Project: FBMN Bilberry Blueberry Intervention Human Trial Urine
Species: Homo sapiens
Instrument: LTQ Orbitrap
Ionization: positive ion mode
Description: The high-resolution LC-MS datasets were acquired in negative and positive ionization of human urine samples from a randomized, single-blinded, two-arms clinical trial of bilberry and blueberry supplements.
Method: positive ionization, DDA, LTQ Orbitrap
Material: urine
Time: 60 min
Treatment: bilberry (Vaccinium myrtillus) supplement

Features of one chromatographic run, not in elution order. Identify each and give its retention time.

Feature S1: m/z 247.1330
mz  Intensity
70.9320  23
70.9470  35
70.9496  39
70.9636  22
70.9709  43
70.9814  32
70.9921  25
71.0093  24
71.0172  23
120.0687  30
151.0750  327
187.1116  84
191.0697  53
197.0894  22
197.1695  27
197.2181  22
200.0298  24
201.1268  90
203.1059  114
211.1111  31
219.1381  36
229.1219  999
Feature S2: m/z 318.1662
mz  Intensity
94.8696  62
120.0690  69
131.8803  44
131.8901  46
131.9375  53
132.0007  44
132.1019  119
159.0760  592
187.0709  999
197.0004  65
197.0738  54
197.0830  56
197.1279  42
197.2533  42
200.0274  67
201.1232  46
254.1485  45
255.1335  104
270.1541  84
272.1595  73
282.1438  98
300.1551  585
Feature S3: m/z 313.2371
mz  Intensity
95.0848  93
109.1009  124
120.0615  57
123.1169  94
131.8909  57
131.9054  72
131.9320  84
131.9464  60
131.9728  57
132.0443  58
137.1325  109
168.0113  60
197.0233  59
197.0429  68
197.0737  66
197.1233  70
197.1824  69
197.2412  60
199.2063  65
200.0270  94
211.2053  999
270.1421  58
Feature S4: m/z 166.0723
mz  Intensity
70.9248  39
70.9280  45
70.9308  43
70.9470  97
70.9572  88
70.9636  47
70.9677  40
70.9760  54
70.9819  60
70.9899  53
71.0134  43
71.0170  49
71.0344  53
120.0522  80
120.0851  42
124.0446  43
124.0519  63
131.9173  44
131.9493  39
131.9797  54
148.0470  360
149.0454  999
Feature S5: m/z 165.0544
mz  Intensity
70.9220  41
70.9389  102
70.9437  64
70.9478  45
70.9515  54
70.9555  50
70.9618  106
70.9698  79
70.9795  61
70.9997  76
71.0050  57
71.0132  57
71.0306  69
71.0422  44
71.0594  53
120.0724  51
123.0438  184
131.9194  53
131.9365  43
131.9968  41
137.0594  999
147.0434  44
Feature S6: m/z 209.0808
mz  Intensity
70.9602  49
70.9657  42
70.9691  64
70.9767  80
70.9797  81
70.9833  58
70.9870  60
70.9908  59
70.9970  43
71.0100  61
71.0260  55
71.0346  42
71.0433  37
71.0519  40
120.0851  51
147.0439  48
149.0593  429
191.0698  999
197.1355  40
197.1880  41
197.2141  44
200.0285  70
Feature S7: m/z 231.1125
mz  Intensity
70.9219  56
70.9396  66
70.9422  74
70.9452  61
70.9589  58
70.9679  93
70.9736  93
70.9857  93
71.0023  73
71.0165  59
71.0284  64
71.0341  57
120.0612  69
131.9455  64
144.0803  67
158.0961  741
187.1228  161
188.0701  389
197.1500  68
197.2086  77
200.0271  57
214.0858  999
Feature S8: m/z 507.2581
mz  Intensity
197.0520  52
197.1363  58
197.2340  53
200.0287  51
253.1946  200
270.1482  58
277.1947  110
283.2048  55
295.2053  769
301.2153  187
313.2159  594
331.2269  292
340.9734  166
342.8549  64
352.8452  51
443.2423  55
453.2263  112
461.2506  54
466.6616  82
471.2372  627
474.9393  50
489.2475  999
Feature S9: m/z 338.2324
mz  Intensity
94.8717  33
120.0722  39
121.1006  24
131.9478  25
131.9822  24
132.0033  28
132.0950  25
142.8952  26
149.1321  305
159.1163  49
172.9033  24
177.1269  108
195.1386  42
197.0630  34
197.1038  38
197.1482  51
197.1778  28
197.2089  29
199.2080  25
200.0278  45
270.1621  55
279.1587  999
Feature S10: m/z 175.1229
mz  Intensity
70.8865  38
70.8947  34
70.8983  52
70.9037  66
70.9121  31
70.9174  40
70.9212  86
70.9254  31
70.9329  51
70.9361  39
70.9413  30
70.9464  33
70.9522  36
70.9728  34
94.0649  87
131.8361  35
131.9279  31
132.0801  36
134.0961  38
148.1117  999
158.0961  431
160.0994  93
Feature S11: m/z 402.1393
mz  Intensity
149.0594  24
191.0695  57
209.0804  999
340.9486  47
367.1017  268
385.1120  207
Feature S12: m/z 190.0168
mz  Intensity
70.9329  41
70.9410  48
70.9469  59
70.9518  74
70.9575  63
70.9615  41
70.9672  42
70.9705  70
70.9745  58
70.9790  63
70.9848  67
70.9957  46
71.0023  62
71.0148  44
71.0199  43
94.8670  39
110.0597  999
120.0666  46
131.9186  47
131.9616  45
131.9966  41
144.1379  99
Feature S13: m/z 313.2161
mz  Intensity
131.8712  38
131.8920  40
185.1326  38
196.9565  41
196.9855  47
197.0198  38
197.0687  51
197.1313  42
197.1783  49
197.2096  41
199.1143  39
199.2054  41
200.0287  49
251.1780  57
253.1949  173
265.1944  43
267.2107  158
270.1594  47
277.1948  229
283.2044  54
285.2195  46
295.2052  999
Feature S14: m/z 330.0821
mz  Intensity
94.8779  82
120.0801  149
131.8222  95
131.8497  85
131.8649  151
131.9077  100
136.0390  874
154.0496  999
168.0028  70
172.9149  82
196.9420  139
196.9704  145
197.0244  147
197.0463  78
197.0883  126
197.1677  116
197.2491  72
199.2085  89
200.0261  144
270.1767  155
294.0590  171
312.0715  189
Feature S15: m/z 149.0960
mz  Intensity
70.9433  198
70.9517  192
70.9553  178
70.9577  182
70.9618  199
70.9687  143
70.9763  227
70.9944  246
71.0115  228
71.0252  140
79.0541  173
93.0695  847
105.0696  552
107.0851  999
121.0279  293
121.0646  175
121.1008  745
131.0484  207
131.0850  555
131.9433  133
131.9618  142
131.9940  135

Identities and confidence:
S1 (247.1330): Ion formula C15H19O3+; adduct and structure open. Retention 5.9 min.
Fragment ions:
151.0750: C9H11O2+ loss of C6H8O
187.1116: C13H15O+ loss of C2H4O2
191.0697: C11H11O3+ loss of C4H8
201.1268: C14H17O+ loss of CH2O2
203.1059: C13H15O2+ loss of C2H4O
229.1219: C15H17O2+ loss of H2O
S2 (318.1662): Ion C13H24N3O6+, likely [M+H]+ of C13H23N3O6; structure open. Retention 4.0 min.
Fragment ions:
132.1019: C6H14NO2+
159.0760: C6H11N2O3+
187.0709: C7H11N2O4+
197.1279: C10H17N2O2+
201.1232: C9H17N2O3+
254.1485: C12H20N3O3+ loss of CH2O2 + H2O
255.1335: C12H19N2O4+ loss of CH5NO2
272.1595: C12H22N3O4+ loss of CH2O2
282.1438: C13H20N3O4+ loss of 2 H2O
300.1551: C13H22N3O5+ loss of H2O
S3 (313.2371): Ion formula C18H33O4+; adduct and structure open. Retention 9.7 min.
Fragment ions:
95.0848: C7H11+
109.1009: C8H13+
123.1169: C9H15+
137.1325: C10H17+
211.2053: C14H27O+
S4 (166.0723): Ion C6H8N5O+, likely [M+H]+ of C6H7N5O; structure open. Retention 1.3 min.
Candidates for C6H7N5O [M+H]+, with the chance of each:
18% 7-MeG, Cn1cnc2nc(N)nc(O)c21
7% 9-Methylguanine, Cn1cnc2c(O)nc(N)nc21
75% none of these
Fragment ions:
149.0454: C6H5N4O+ loss of NH3
S5 (165.0544): Ion formula C9H9O3+; adduct and structure open. Retention 2.9 min.
Fragment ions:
71.0132: C3H3O2+ loss of C6H6O
123.0438: C7H7O2+ loss of C2H2O
137.0594: C8H9O2+ loss of CO
147.0434: C9H7O2+ loss of H2O
S6 (209.0808): Ion C11H13O4+, likely [M+H]+ of C11H12O4; structure open. Retention 4.7 min.
Fragment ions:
147.0439: C9H7O2+ loss of C2H6O2
149.0593: C9H9O2+ loss of C2H4O2
191.0698: C11H11O3+ loss of H2O
S7 (231.1125): Ion formula C13H15N2O2+; adduct and structure open. Retention 4.8 min.
Candidates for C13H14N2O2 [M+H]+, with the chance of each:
18% Tetrahydroharman-3-carboxylic acid, CC1NC(C(=O)O)Cc2c1[nH]c1ccccc21
82% none of these
Fragment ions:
144.0803: C10H10N+ loss of C3H5NO2
158.0961: C11H12N+ loss of C2H3NO2
187.1228: C12H15N2+ loss of CO2
188.0701: C11H10NO2+ loss of C2H5N
214.0858: C13H12NO2+ loss of NH3
S8 (507.2581): Tentative composition C27H39O9+. Retention 7.2 min.
Fragment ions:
253.1946: C19H25+
277.1947: C21H25+
283.2048: C20H27O+
295.2053: C21H27O+
301.2153: C20H29O2+
313.2159: C21H29O2+
331.2269: C21H31O3+
443.2423: C26H35O6+ loss of CH2O2 + H2O
453.2263: C27H33O6+ loss of 3 H2O
461.2506: C26H37O7+ loss of CH2O2
471.2372: C27H35O7+ loss of 2 H2O
489.2475: C27H37O8+ loss of H2O
S9 (338.2324): Ion formula C19H32NO4+; adduct and structure open. Retention 7.9 min.
Fragment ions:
149.1321: C11H17+
159.1163: C12H15+
177.1269: C12H17O+
279.1587: C16H23O4+ loss of C3H9N
S10 (175.1229): Ion formula C11H15N2+; adduct and structure open. May be an in-source fragment. Retention 3.3 min.
Fragment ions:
94.0649: C6H8N+ loss of C5H7N
148.1117: C10H14N+ loss of HCN
158.0961: C11H12N+ loss of NH3
S11 (402.1393): Ion C17H24NO10+, likely [M+NH4]+ of C17H20O10; structure open. Retention 4.7 min.
Fragment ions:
191.0695: C11H11O3+
209.0804: C11H13O4+
367.1017: C17H19O9+ loss of H2O + NH3
385.1120: C17H21O10+ loss of NH3
S12 (190.0168): Ion C6H8NO4S+, likely [M+H]+ of C6H7NO4S; structure open. Retention 1.6 min.
Fragment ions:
70.9957: C3H3S+
110.0597: C6H8NO+ loss of SO3
S13 (313.2161): Ion formula C21H29O2+; adduct and structure open. Retention 6.8 min.
Fragment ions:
197.1313: C15H17+
251.1780: C19H23+ loss of C2H6O2
253.1949: C19H25+ loss of C2H4O2
265.1944: C20H25+ loss of CH4O2
267.2107: C20H27+ loss of CH2O2
277.1948: C21H25+ loss of 2 H2O
283.2044: C20H27O+ loss of CH2O
295.2052: C21H27O+ loss of H2O
S14 (330.0821): Ion formula C13H16NO9+; adduct and structure open. Retention 3.6 min.
Fragment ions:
120.0801: C8H10N+
136.0390: C7H6NO2+
154.0496: C7H8NO3+
312.0715: C13H14NO8+ loss of H2O
S15 (149.0960): Ion formula C10H13O+; adduct and structure open. Retention 5.4 min.
Fragment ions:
79.0541: C6H7+ loss of C4H6O
93.0695: C7H9+ loss of C3H4O
105.0696: C8H9+ loss of C2H4O
107.0851: C8H11+ loss of C2H2O
121.0646: C8H9O+ loss of C2H4
121.1008: C9H13+ loss of CO
131.0850: C10H11+ loss of H2O
